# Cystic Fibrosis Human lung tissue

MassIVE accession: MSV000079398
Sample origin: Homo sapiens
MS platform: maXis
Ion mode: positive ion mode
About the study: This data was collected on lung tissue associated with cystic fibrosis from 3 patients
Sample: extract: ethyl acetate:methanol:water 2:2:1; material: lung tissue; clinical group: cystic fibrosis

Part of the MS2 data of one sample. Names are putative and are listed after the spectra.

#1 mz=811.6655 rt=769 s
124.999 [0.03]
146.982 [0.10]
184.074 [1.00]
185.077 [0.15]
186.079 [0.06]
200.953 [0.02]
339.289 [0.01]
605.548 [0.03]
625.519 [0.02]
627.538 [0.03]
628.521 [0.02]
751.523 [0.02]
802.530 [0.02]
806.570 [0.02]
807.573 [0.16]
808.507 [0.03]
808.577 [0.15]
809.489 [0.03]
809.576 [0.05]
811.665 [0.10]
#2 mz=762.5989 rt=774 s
121.098 [0.02]
125.001 [0.02]
135.118 [0.04]
137.129 [0.04]
163.145 [0.02]
184.073 [0.65]
185.075 [0.03]
194.996 [0.02]
239.236 [0.04] C16H31O+
265.255 [0.04]
313.277 [0.03]
339.287 [0.11] C21H39O3+
340.298 [0.02]
575.505 [0.04]
577.519 [1.00] C37H69O4+
578.524 [0.12]
623.501 [0.14] C34H72O7P+
624.508 [0.05]
759.635 [0.02]
760.500 [0.02]
760.581 [0.04]
762.600 [0.22] C42H85NO8P+ (precursor)
#3 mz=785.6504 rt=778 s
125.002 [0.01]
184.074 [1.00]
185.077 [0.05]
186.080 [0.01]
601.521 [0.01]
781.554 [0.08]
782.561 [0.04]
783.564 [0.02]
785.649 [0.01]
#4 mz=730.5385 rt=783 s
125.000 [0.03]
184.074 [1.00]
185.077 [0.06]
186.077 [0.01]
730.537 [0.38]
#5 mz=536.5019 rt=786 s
95.091 [0.04]
236.231 [0.05]
250.252 [0.12] C17H32N+
251.256 [0.04]
256.265 [0.05] C16H34NO+
262.252 [1.00] C18H32N+
263.256 [0.19]
264.261 [0.07]
280.266 [0.10] C18H34NO+
281.261 [0.06]
500.488 [0.06]
501.481 [0.09]
518.492 [0.62] C34H64NO2+
519.491 [0.29]
520.498 [0.07]
534.480 [0.04]

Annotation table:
1 (811.6655): C47H92N2O6P+; most likely C47H91N2O6P as [M+H]+. No structure assigned. Class: Sphingolipids. Estimated probability 0.97.
2 (762.5989): PC 34:0, C42H84NO8P, [M+H]+; phosphatidylcholine by its class-specific fragments.
3 (785.6504): [M+H]+ of SM 40:2;O2, C45H89N2O6P (rule-based lipid annotation).
4 (730.5385): C40H77NO8P+; most likely C40H76NO8P as [M+H]+. No structure assigned. Class: Glycerophospholipids.
5 (536.5019): C34H66NO3+; most likely C34H65NO3 as [M+H]+. No structure assigned. Class: Sphingolipids.
